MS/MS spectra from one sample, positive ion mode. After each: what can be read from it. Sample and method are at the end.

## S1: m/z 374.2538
99.044; 1.000 C5H7O2+
143.107; 0.633 C8H15O2+
125.096; 0.503 C8H13O+
209.117; 0.475
293.175; 0.415 C17H25O4+ (loss of C2H11NO2)
153.091; 0.401 C9H13O2+
211.133; 0.399 C12H19O3+
155.107; 0.383 C9H15O2+
311.185; 0.344
293.211; 0.318
123.081; 0.308 C8H11O+
133.101; 0.307 C10H13+
59.050; 0.298 C3H7O+
127.075; 0.288 C7H11O2+
What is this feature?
The ion is C19H36NO6+. RT = 187 s

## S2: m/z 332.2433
261.185; 1.000 C17H25O2+ (loss of H9NO3)
193.122; 0.928
125.060; 0.886 C7H9O2+
133.101; 0.766 C10H13+
279.196; 0.737 C17H27O3+ (loss of 2 H2O + NH3)
297.206; 0.735
237.112; 0.670
299.149; 0.648
175.112; 0.601 C12H15O+
107.086; 0.576 C8H11+
125.096; 0.520 C8H13O+
143.107; 0.485 C8H15O2+
99.045; 0.451 C5H7O2+
95.086; 0.447 C7H11+
Identity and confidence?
The ion is C17H34NO5+. RT = 189 s

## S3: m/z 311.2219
107.086; 1.000 C8H11+
99.045; 0.743 C5H7O2+
171.117; 0.717 C13H15+
119.086; 0.652 C9H11+
109.065; 0.620 C7H9O+
125.096; 0.572 C8H13O+
71.050; 0.511 C4H7O+
175.148; 0.488 C13H19+
127.076; 0.471 C7H11O2+
147.117; 0.455 C11H15+
93.070; 0.450 C7H9+
105.070; 0.432 C8H9+
95.086; 0.419 C7H11+
143.107; 0.399 C8H15O2+
What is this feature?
The ion is C18H31O4+. RT = 190 s

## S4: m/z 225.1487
111.044; 1.000 C6H7O2+
163.112; 0.748 C11H15O+ (loss of C2H6O2)
181.122; 0.723 C11H17O2+ (loss of C2H4O)
99.045; 0.621 C5H7O2+
153.127; 0.528 C10H17O+ (loss of C3H4O2)
149.096; 0.478 C10H13O+ (loss of C3H8O2)
191.107; 0.388 C12H15O2+ (loss of CH6O)
83.050; 0.357 C5H7O+
135.117; 0.306 C10H15+ (loss of C3H6O3)
109.102; 0.293 C8H13+
111.081; 0.293 C7H11O+
67.055; 0.251 C5H7+
145.101; 0.226 C11H13+ (loss of C2H8O3)
121.101; 0.218 C9H13+
Best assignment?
The ion is C13H21O3+. RT = 194 s

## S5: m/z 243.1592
143.107; 1.000 C8H15O2+
191.107; 0.691 C12H15O2+ (loss of CH8O2)
181.122; 0.657 C11H17O2+ (loss of C2H6O2)
163.112; 0.533 C11H15O+ (loss of C2H8O3)
111.044; 0.485 C6H7O2+
209.154; 0.450
227.128; 0.403 C12H19O4+ (loss of CH4)
125.096; 0.392 C8H13O+
133.101; 0.347 C10H13+
191.143; 0.316
119.086; 0.296 C9H11+
151.112; 0.280 C10H15O+ (loss of C3H8O3)
135.117; 0.278 C10H15+
173.133; 0.271
Best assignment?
The ion is C13H23O4+. RT = 195 s

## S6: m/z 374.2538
211.133; 1.000 C12H19O3+
99.044; 0.645 C5H7O2+
125.096; 0.469 C8H13O+
293.211; 0.381 C18H29O3+ (loss of CH7NO3)
153.091; 0.353 C9H13O2+
107.086; 0.320 C8H11+
311.185; 0.307
143.107; 0.240 C8H15O2+
59.050; 0.237 C3H7O+
127.075; 0.236 C7H11O2+
109.065; 0.235 C7H9O+
155.106; 0.234 C9H15O2+
127.112; 0.232 C8H15O+
71.050; 0.228 C4H7O+
Best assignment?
C19H36NO6+; most likely C19H32O6 as [M+NH4]+. No structure assigned. RT = 198 s

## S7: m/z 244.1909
209.154; 1.000 C13H21O2+ (loss of H2O + NH3)
119.086; 0.597 C9H11+
133.101; 0.426 C10H13+
173.132; 0.393 C13H17+ (loss of H9NO3)
151.112; 0.386 C10H15O+ (loss of C3H11NO2)
191.143; 0.348 C13H19O+ (loss of 2 H2O + NH3)
71.050; 0.335 C4H7O+
169.086; 0.310
121.102; 0.177 C9H13+
95.086; 0.175 C7H11+
123.081; 0.169 C8H11O+
149.133; 0.158 C11H17+ (loss of C2H9NO3)
107.086; 0.155 C8H11+
105.070; 0.149 C8H9+
Identity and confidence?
C13H26NO3+; most likely C13H22O3 as [M+NH4]+. No structure assigned. RT = 199 s

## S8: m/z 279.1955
109.065; 1.000 C7H9O+
127.112; 0.388 C8H15O+
175.112; 0.335 C12H15O+
155.106; 0.259 C9H15O2+
107.086; 0.234 C8H11+
81.071; 0.214 C6H9+
105.070; 0.214 C8H9+
193.159; 0.203 C13H21O+ (loss of C4H6O2)
125.096; 0.174 C8H13O+
99.081; 0.167 C6H11O+
119.086; 0.166 C9H11+
133.101; 0.166 C10H13+
149.023; 0.154
71.050; 0.146 C4H7O+
What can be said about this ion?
The ion is C17H27O3+. RT = 206 s

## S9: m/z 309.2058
127.112; 1.000 C8H15O+
125.096; 0.878 C8H13O+
123.081; 0.849 C8H11O+
189.128; 0.704 C13H17O+
107.086; 0.584 C8H11+
99.045; 0.524 C5H7O2+
93.070; 0.492 C7H9+
149.096; 0.471 C10H13O+
290.211; 0.453
99.081; 0.438 C6H11O+
275.201; 0.433
137.096; 0.430 C9H13O+
155.107; 0.428 C9H15O2+
71.050; 0.405 C4H7O+
What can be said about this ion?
Best ion formula, uncertain: C18H29O4+. RT = 207 s

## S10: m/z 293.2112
107.086; 1.000 C8H11+
127.112; 0.745 C8H15O+
125.096; 0.574 C8H13O+
123.081; 0.538 C8H11O+
105.070; 0.518 C8H9+
95.086; 0.514 C7H11+
193.159; 0.464 C13H21O+
189.127; 0.379 C13H17O+
175.148; 0.376 C13H19+
99.045; 0.319 C5H7O2+
151.112; 0.309 C10H15O+
81.071; 0.304 C6H9+
155.107; 0.299 C9H15O2+
99.081; 0.299 C6H11O+
Annotation?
The ion is C18H29O3+. RT = 209 s

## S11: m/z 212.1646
81.071; 1.000 C6H9+
149.133; 0.933 C11H17+ (loss of CH5NO2)
93.070; 0.920 C7H9+
135.117; 0.898 C10H15+ (loss of C2H7NO2)
67.055; 0.837 C5H7+
95.086; 0.577 C7H11+
107.086; 0.575 C8H11+
195.138; 0.543 C12H19O2+ (loss of NH3)
99.045; 0.490 C5H7O2+
159.117; 0.474 C12H15+ (loss of 2 H2O + NH3)
133.101; 0.472 C10H13+ (loss of C2H9NO2)
88.076; 0.397
121.101; 0.375 C9H13+ (loss of C3H9NO2)
83.086; 0.370 C6H11+
Annotation?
The ion is C12H22NO2+. RT = 220 s

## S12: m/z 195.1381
81.071; 1.000 C6H9+
67.055; 0.562 C5H7+
93.070; 0.550 C7H9+
113.964; 0.446
133.101; 0.365 C10H13+ (loss of C2H6O2)
135.117; 0.354 C10H15+ (loss of C2H4O2)
95.086; 0.304 C7H11+
149.962; 0.304
149.133; 0.255 C11H17+ (loss of CH2O2)
107.086; 0.249 C8H11+ (loss of C4H8O2)
69.071; 0.247 C5H9+
195.138; 0.247 precursor
79.055; 0.243 C6H7+
153.139; 0.217
What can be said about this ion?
The ion is C12H19O2+. RT = 232 s

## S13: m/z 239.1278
105.034; 1.000 C7H5O+
163.075; 0.844 C10H11O2+ (loss of C3H8O2)
59.050; 0.570 C3H7O+
164.079; 0.107
106.037; 0.072
123.081; 0.052 C8H11O+
100.113; 0.042
89.060; 0.034
117.091; 0.034
194.154; 0.034
198.222; 0.033
109.102; 0.031
60.053; 0.030
123.044; 0.028
Annotation?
C13H19O4+; most likely C13H18O4 as [M+H]+. No structure assigned. RT = 236 s.
Possible structures for C13H18O4 [M+H]+ (probability): 2-[2-(2-methoxyethoxy)ethoxy]-1-phenylethanone, COCCOCCOCC(=O)c1ccccc1 (0.14); 1-(2-hydroxypropoxy)propan-2-yl benzoate, CC(O)COCC(C)OC(=O)c1ccccc1 (0.09); something else (0.77)

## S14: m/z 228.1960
95.086; 1.000 C7H11+
109.102; 0.560 C8H13+
175.148; 0.495 C13H19+ (loss of 2 H2O + NH3)
81.071; 0.386 C6H9+
83.086; 0.386 C6H11+
67.055; 0.303 C5H7+
97.102; 0.247 C7H13+
133.101; 0.199 C10H13+ (loss of C3H13NO2)
193.159; 0.193 C13H21O+ (loss of H2O + NH3)
55.055; 0.179 C4H7+
69.071; 0.177 C5H9+
119.086; 0.160 C9H11+
93.070; 0.155 C7H9+
163.940; 0.140
Which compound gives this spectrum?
The ion is C13H26NO2+. Likely class: Fatty Acyls. RT = 239 s

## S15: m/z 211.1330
149.060; 1.000 C9H9O2+ (loss of C3H10O)
81.034; 0.879 C5H5O+
105.034; 0.555 C7H5O+
81.070; 0.464 C6H9+
83.086; 0.455 C6H11+
193.122; 0.421 C12H17O2+ (loss of H2O)
95.050; 0.375 C6H7O+
95.086; 0.352 C7H11+
67.055; 0.341 C5H7+
119.086; 0.308 C9H11+ (loss of C3H8O3)
133.101; 0.280 C10H13+ (loss of C2H6O3)
107.086; 0.243 C8H11+
141.139; 0.241
83.050; 0.237 C5H7O+
What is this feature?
The ion is C12H19O3+. RT = 245 s

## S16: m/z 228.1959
95.086; 1.000 C7H11+
109.102; 0.624 C8H13+
175.148; 0.617 C13H19+ (loss of 2 H2O + NH3)
81.071; 0.476 C6H9+
83.086; 0.328 C6H11+
133.101; 0.268 C10H13+ (loss of C3H13NO2)
193.159; 0.266 C13H21O+ (loss of H2O + NH3)
97.102; 0.263 C7H13+
67.055; 0.211 C5H7+
69.071; 0.208 C5H9+
119.086; 0.203 C9H11+
163.940; 0.165
107.086; 0.165 C8H11+
55.055; 0.158 C4H7+
Which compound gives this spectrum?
The ion is C13H26NO2+. RT = 261 s

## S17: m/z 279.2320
81.071; 1.000 C6H9+
95.086; 0.988 C7H11+
219.057; 0.980
67.055; 0.722 C5H7+
80.949; 0.531
279.232; 0.473 precursor
109.102; 0.463 C8H13+
164.930; 0.388
121.102; 0.364 C9H13+
93.070; 0.343 C7H9+
137.133; 0.319 C10H17+
135.117; 0.318 C10H15+
149.024; 0.291
107.086; 0.285 C8H11+
Best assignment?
The ion is C18H31O2+. RT = 268 s

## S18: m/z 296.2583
81.071; 1.000 C6H9+
95.086; 0.793 C7H11+
121.101; 0.787 C9H13+
83.086; 0.573 C6H11+
57.071; 0.550 C4H9+
135.117; 0.506 C10H15+
69.071; 0.490 C5H9+
67.055; 0.472 C5H7+
107.086; 0.450 C8H11+
71.086; 0.431 C5H11+
109.102; 0.413 C8H13+
123.117; 0.349 C9H15+
233.226; 0.344 C17H29+ (loss of CH5NO2)
279.232; 0.328 C18H31O2+ (loss of NH3)
Identity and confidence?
The ion is C18H34NO2+. RT = 285 s

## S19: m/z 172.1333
109.102; 1.000 C8H13+ (loss of CH5NO2)
100.113; 0.783
67.055; 0.521 C5H7+
155.107; 0.185 C9H15O2+ (loss of NH3)
142.147; 0.184
128.144; 0.167
110.105; 0.098
150.014; 0.091
149.940; 0.082
86.097; 0.081
101.116; 0.080
72.082; 0.078
119.086; 0.075 C9H11+ (loss of 2 H2O + NH3)
113.108; 0.074
Best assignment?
The ion is C9H18NO2+. RT = 287 s

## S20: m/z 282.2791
282.279; 1.000 precursor
69.071; 0.485 C5H9+
83.086; 0.365 C6H11+
97.102; 0.295 C7H13+
240.268; 0.284 C16H34N+ (loss of C2H2O)
60.045; 0.251 C2H6NO+
111.117; 0.200 C8H15+
57.071; 0.197 C4H9+
71.086; 0.152 C5H11+
55.055; 0.143 C4H7+
241.272; 0.115
85.102; 0.106 C6H13+
109.101; 0.092 C8H13+
89.060; 0.084
Which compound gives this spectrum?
The ion is C18H36NO+. RT = 290 s.
Possible structures (probability): N-[(E)-hexadec-2-enyl]acetamide, CCCCCCCCCCCCCC=CCNC(C)=O as [M+H]+ (0.26); N-[(2S,3R)-3-hydroxyhexadecan-2-yl]acetamide, CCCCCCCCCCCCCC(O)C(C)NC(C)=O as [M+H-H2O]+ (0.08); something else (0.66)

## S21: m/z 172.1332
109.102; 1.000 C8H13+ (loss of CH5NO2)
100.113; 0.760
67.055; 0.610 C5H7+
155.107; 0.171 C9H15O2+ (loss of NH3)
128.144; 0.156
142.147; 0.145
110.105; 0.109
149.941; 0.097
150.014; 0.089
148.977; 0.089
86.097; 0.081
137.096; 0.078 C9H13O+ (loss of H2O + NH3)
122.019; 0.076
119.086; 0.076 C9H11+ (loss of 2 H2O + NH3)
Identity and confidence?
The ion is C9H18NO2+. RT = 297 s

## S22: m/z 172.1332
109.102; 1.000 C8H13+ (loss of CH5NO2)
100.113; 0.747
67.055; 0.533 C5H7+
155.107; 0.162 C9H15O2+ (loss of NH3)
128.144; 0.152
150.014; 0.103
148.977; 0.100
110.105; 0.093
142.147; 0.091
101.116; 0.079
130.966; 0.075
149.941; 0.073
86.097; 0.071
137.096; 0.068 C9H13O+ (loss of H2O + NH3)
Identity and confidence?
The ion is C9H18NO2+. RT = 309 s

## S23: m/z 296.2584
95.086; 1.000 C7H11+
279.232; 0.932 C18H31O2+ (loss of NH3)
81.071; 0.789 C6H9+
109.102; 0.750 C8H13+
85.102; 0.547 C6H13+
67.055; 0.491 C5H7+
113.096; 0.449 C7H13O+
69.071; 0.282 C5H9+
123.117; 0.275 C9H15+
133.101; 0.262 C10H13+
83.086; 0.248 C6H11+
280.235; 0.248
296.259; 0.242 precursor
57.071; 0.214 C4H9+
Which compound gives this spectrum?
The ion is C18H34NO2+. RT = 316 s

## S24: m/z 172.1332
109.102; 1.000 C8H13+ (loss of CH5NO2)
67.055; 0.541 C5H7+
100.113; 0.429
155.107; 0.155 C9H15O2+ (loss of NH3)
128.144; 0.098
119.086; 0.097 C9H11+ (loss of 2 H2O + NH3)
110.105; 0.091
95.086; 0.076 C7H11+ (loss of C2H7NO2)
137.096; 0.061 C9H13O+ (loss of H2O + NH3)
83.086; 0.057 C6H11+ (loss of C3H7NO2)
150.014; 0.052
81.071; 0.050 C6H9+ (loss of C3H9NO2)
101.116; 0.050
148.977; 0.047
Identity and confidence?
The ion is C9H18NO2+. RT = 320 s

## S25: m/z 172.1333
109.102; 1.000 C8H13+ (loss of CH5NO2)
100.113; 0.773
67.055; 0.519 C5H7+
155.107; 0.184 C9H15O2+ (loss of NH3)
128.144; 0.174
148.977; 0.098
110.105; 0.092
150.014; 0.091
149.940; 0.087
95.086; 0.085 C7H11+ (loss of C2H7NO2)
119.086; 0.079 C9H11+ (loss of 2 H2O + NH3)
130.967; 0.079
86.097; 0.077
101.116; 0.071
Best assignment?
The ion is C9H18NO2+. RT = 332 s

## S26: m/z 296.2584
81.071; 1.000 C6H9+
57.071; 0.871 C4H9+
95.086; 0.825 C7H11+
121.101; 0.790 C9H13+
279.232; 0.770 C18H31O2+ (loss of NH3)
69.071; 0.707 C5H9+
109.102; 0.599 C8H13+
71.086; 0.596 C5H11+
135.117; 0.595 C10H15+
261.221; 0.567 C18H29O+ (loss of H2O + NH3)
67.055; 0.555 C5H7+
93.070; 0.543 C7H9+
107.086; 0.500 C8H11+
83.086; 0.488 C6H11+
Annotation?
The ion is C18H34NO2+. RT = 339 s

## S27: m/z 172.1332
109.102; 1.000 C8H13+ (loss of CH5NO2)
100.113; 0.665
67.055; 0.531 C5H7+
128.144; 0.183
155.107; 0.153 C9H15O2+ (loss of NH3)
110.105; 0.094
119.086; 0.090 C9H11+ (loss of 2 H2O + NH3)
148.977; 0.086
130.967; 0.081
149.941; 0.074
150.014; 0.074
81.071; 0.065 C6H9+ (loss of C3H9NO2)
95.086; 0.065 C7H11+ (loss of C2H7NO2)
137.096; 0.061 C9H13O+ (loss of H2O + NH3)
Annotation?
The ion is C9H18NO2+. May be an in-source fragment. RT = 344 s

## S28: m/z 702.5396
89.060; 1.000 C4H9O2+
133.086; 0.486 C6H13O3+
57.071; 0.462 C4H9+
71.086; 0.397 C5H11+
85.102; 0.247 C6H13+
339.289; 0.156
87.045; 0.152 C4H7O2+
177.112; 0.128 C8H17O4+
117.091; 0.105 C6H13O2+
69.071; 0.100 C5H9+
83.086; 0.082 C6H11+
184.073; 0.066
95.086; 0.064 C7H11+
73.066; 0.062 C4H9O+
Best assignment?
C35H76NO12+; most likely C35H72O12 as [M+NH4]+. No structure assigned. RT = 346 s.
Possible structures for C35H72O12 [M+NH4]+ (probability): CCCCCCCCCCCCCOCCOCCOCCOCCOCCOCCOCCOCCOCCOCCOCCO (0.30); CC(C)CCCCCCCCCCOCCOCCOCCOCCOCCOCCOCCOCCOCCOCCOCCO (0.08); something else (0.62)

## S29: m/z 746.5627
89.060; 1.000 C4H9O2+
133.086; 0.547 C6H13O3+
57.071; 0.418 C4H9+
71.086; 0.331 C5H11+
85.102; 0.265 C6H13+
184.073; 0.243 C9H12O4+•
87.045; 0.151 C4H7O2+
177.112; 0.108 C8H17O4+
117.091; 0.093 C6H13O2+
73.065; 0.054 C4H9O+
69.071; 0.051 C5H9+
83.086; 0.040
131.070; 0.029
111.117; 0.028
Which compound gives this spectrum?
C37H80NO13+; most likely C37H76O13 as [M+NH4]+. No structure assigned. Likely class: Organooxygen compounds. RT = 346 s.
Possible structures for C37H76O13 [M+NH4]+ (probability): CCCCCCCCCCCCCOCCOCCOCCOCCOCCOCCOCCOCCOCCOCCOCCOCCO (0.30); CC(C)CCCCCCCCCCOCCOCCOCCOCCOCCOCCOCCOCCOCCOCCOCCOCCO (0.06); something else (0.64)

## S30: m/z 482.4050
89.060; 1.000
133.086; 0.581
57.071; 0.558 C4H9+
71.086; 0.493 C5H11+
85.102; 0.328 C6H13+
283.175; 0.186 C12H27O7+
177.112; 0.159
465.379; 0.102 C25H53O7+ (loss of NH3)
69.071; 0.057 C5H9+
134.089; 0.049
90.064; 0.047
111.117; 0.038
87.045; 0.034
284.178; 0.032
What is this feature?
C25H56NO7+; most likely C25H52O7 as [M+NH4]+. No structure assigned. Likely class: Organooxygen compounds. RT = 355 s.
Possible structures for C25H52O7 [M+NH4]+ (probability): CCCCCCCCCCCCCOCCOCCOCCOCCOCCOCCO (0.30); CC(C)CCCCCCCCCCOCCOCCOCCOCCOCCOCCO (0.11); something else (0.59)

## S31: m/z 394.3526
89.060; 1.000
57.071; 0.848 C4H9+
71.086; 0.764 C5H11+
195.123; 0.572 C8H19O5+
85.102; 0.527 C6H13+
133.086; 0.451
377.326; 0.385
378.330; 0.110
177.112; 0.107
151.096; 0.079 C6H15O4+
196.126; 0.058
107.071; 0.050 C4H11O3+
72.090; 0.045
58.074; 0.043
Best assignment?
C21H48NO5+; most likely C21H44O5 as [M+NH4]+. No structure assigned. Likely class: Organooxygen compounds. RT = 359 s.
Possible structures for C21H44O5 [M+NH4]+ (probability): 2-[2-[2-(2-tridecoxyethoxy)ethoxy]ethoxy]ethanol, CCCCCCCCCCCCCOCCOCCOCCOCCO (0.30); 2-[2-[2-[2-(11-methyldodecoxy)ethoxy]ethoxy]ethoxy]ethanol, CC(C)CCCCCCCCCCOCCOCCOCCOCCO (0.05); something else (0.65)

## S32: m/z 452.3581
103.039; 1.000 C4H7O3+
71.086; 0.675 C5H11+
57.071; 0.619 C4H9+
103.076; 0.523 C5H11O2+
89.060; 0.436 C4H9O2+
85.102; 0.421 C6H13+
133.086; 0.337 C6H13O3+
207.123; 0.302 C9H19O5+
87.045; 0.250 C4H7O2+
85.029; 0.235 C4H5O2+
59.050; 0.220 C3H7O+
121.086; 0.211 C5H13O3+
131.070; 0.190 C6H11O3+
235.118; 0.188 C10H19O6+
What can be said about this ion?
C23H50NO7+; most likely C23H46O7 as [M+NH4]+. No structure assigned. RT = 360 s.
Possible structures for C23H46O7 [M+NH4]+ (probability): CCCCCCCCCCCCCOCCOCCOCCOCCOCC(=O)O (0.30); CCCCCCCCCCCCCOC(=O)COCCOCCOCCOCCO (0.18); something else (0.52)

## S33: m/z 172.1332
109.102; 1.000 C8H13+ (loss of CH5NO2)
67.055; 0.484 C5H7+
100.113; 0.402
155.107; 0.184 C9H15O2+ (loss of NH3)
110.105; 0.106
128.144; 0.101
119.086; 0.069 C9H11+ (loss of 2 H2O + NH3)
95.086; 0.067 C7H11+ (loss of C2H7NO2)
137.096; 0.064 C9H13O+ (loss of H2O + NH3)
83.086; 0.056 C6H11+ (loss of C3H7NO2)
81.070; 0.049 C6H9+ (loss of C3H9NO2)
148.977; 0.046
111.081; 0.042 C7H11O+ (loss of C2H7NO)
59.050; 0.035
Annotation?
The ion is C9H18NO2+. RT = 363 s

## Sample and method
Species: Homo sapiens
MS platform: Q Exactive
Study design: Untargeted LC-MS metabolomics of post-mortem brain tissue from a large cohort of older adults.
Material: brain tissue
Title: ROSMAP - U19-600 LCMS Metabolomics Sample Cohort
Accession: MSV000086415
